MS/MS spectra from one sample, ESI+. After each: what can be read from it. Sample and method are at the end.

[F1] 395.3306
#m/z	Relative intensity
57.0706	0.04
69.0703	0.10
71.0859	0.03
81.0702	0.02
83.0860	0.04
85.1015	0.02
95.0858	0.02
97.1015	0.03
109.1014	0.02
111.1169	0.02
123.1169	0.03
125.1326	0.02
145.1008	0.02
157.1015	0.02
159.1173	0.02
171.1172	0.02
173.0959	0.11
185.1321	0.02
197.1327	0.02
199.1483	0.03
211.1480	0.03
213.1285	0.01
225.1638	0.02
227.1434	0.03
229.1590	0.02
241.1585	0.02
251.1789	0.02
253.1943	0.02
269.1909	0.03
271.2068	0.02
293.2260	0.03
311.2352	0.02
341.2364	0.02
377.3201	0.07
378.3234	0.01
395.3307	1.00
Tentative composition C28H43O+. Observed at 25.7 min.
Assigned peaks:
- 395.3307 = C28H43O+ precursor
- 377.3201 = C28H41+ loss of H2O
- 293.2260 = C22H29+
- 271.2068 = C19H27O+
- 269.1909 = C19H25O+
- 241.1585 = C17H21O+
- 229.1590 = C16H21O+
- 227.1434 = C16H19O+
- 225.1638 = C17H21+
- 213.1285 = C15H17O+
- 211.1480 = C16H19+
- 199.1483 = C15H19+
- 197.1327 = C15H17+
- 185.1321 = C14H17+
- 173.0959 = C12H13O+
- 171.1172 = C13H15+
- 159.1173 = C12H15+
- 157.1015 = C12H13+
- 145.1008 = C11H13+
- 125.1326 = C9H17+
- 123.1169 = C9H15+
- 111.1169 = C8H15+
- 109.1014 = C8H13+
- 97.1015 = C7H13+
- 95.0858 = C7H11+
- 85.1015 = C6H13+
- 83.0860 = C6H11+
- 81.0702 = C6H9+
- 71.0859 = C5H11+
- 69.0703 = C5H9+
- 57.0706 = C4H9+

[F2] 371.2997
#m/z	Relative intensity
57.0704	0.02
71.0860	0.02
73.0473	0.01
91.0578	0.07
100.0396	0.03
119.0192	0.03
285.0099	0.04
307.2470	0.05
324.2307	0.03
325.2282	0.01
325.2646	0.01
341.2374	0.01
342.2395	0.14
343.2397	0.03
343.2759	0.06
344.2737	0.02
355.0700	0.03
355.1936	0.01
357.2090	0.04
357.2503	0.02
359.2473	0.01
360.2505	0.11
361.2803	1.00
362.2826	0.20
Unassigned. Observed at 25.7 min.

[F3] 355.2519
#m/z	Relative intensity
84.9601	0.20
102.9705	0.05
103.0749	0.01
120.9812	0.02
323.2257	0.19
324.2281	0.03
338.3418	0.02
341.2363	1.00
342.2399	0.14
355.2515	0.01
No annotation. Observed at 25.8 min.

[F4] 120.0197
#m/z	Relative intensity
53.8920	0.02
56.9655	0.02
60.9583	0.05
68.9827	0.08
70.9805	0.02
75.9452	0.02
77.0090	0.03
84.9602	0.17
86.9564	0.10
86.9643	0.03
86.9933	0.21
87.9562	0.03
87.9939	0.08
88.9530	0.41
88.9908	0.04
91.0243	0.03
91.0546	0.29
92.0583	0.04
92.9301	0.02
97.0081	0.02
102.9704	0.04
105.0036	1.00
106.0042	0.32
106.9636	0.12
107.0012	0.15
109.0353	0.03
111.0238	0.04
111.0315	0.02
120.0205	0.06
No annotation. Observed at 25.8 min.

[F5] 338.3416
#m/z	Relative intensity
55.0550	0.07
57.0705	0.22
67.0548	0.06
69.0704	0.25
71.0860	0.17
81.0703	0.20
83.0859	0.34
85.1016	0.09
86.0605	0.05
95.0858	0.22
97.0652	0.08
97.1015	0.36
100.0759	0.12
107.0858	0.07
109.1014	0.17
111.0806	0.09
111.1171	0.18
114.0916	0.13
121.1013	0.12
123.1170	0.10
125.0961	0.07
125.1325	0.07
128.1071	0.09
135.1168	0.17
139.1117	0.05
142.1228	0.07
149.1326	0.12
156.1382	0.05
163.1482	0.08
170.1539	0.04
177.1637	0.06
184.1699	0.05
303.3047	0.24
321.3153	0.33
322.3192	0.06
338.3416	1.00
Ion formula C22H44NO+; adduct and structure open. Likely class: Fatty Acyls. Observed at 25.8 min.
Assigned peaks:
- 338.3416 = C22H44NO+ precursor
- 321.3153 = C22H41O+ loss of NH3
- 303.3047 = C22H39+ loss of H2O + NH3
- 184.1699 = C11H22NO+
- 177.1637 = C13H21+
- 170.1539 = C10H20NO+
- 163.1482 = C12H19+
- 156.1382 = C9H18NO+
- 149.1326 = C11H17+
- 142.1228 = C8H16NO+
- 139.1117 = C9H15O+
- 135.1168 = C10H15+
- 128.1071 = C7H14NO+
- 125.1325 = C9H17+
- 125.0961 = C8H13O+
- 123.1170 = C9H15+
- 121.1013 = C9H13+
- 114.0916 = C6H12NO+
- 111.1171 = C8H15+
- 111.0806 = C7H11O+
- 109.1014 = C8H13+
- 107.0858 = C8H11+
- 100.0759 = C5H10NO+
- 97.1015 = C7H13+
- 97.0652 = C6H9O+
- 95.0858 = C7H11+
- 86.0605 = C4H8NO+
- 85.1016 = C6H13+
- 83.0859 = C6H11+
- 81.0703 = C6H9+
- 71.0860 = C5H11+
- 69.0704 = C5H9+
- 67.0548 = C5H7+
- 57.0705 = C4H9+
- 55.0550 = C4H7+

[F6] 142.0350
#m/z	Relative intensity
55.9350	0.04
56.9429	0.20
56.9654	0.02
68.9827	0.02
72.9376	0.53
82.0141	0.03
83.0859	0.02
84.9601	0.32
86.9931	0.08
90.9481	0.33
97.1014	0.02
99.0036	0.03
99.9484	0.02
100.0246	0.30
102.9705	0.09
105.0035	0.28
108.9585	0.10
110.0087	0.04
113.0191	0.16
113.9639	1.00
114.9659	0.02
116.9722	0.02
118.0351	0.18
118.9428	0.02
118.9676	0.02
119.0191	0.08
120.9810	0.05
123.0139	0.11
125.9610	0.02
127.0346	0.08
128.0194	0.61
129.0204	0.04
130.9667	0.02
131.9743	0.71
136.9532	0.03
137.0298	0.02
No annotation. Observed at 25.9 min.

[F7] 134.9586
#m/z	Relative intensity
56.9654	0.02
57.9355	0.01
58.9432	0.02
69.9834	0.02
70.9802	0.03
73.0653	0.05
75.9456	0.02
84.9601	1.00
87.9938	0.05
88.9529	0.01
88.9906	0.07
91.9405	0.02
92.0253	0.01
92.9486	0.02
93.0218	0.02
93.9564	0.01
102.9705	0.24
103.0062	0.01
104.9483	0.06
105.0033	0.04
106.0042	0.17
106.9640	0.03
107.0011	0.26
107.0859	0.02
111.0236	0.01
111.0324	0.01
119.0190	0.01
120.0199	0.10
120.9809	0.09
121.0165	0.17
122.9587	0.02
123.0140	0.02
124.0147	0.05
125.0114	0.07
No confident match or formula. Observed at 25.9 min.

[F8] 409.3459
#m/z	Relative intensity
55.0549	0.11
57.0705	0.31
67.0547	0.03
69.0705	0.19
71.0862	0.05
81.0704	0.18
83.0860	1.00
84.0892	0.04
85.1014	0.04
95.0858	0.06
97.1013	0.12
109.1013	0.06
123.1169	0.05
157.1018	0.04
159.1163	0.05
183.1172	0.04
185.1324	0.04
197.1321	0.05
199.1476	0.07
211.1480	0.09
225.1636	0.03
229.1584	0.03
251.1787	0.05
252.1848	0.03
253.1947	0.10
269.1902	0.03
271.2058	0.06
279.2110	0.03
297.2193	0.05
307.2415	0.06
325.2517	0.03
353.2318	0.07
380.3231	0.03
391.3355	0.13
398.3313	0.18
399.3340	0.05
Tentative composition C29H45O+. Observed at 25.9 min.
Assigned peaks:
- 391.3355 = C29H43+ loss of H2O
- 307.2415 = C23H31+
- 271.2058 = C19H27O+
- 253.1947 = C19H25+
- 211.1480 = C16H19+
- 199.1476 = C15H19+
- 197.1321 = C15H17+
- 159.1163 = C12H15+
- 123.1169 = C9H15+
- 109.1013 = C8H13+
- 97.1013 = C7H13+
- 95.0858 = C7H11+
- 85.1014 = C6H13+
- 83.0860 = C6H11+
- 81.0704 = C6H9+
- 71.0862 = C5H11+
- 69.0705 = C5H9+
- 57.0705 = C4H9+
- 55.0549 = C4H7+

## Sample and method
Species: Pavona decussata
Instrument: ThermoTM Q-ExactiveTM mass spectrometer
Preparation in this study: Coral metabolite extracts analysed by UPLC coupled to quadrupole-Orbitrap mass spectrometry (Q Exactive).
Material: coral
Study: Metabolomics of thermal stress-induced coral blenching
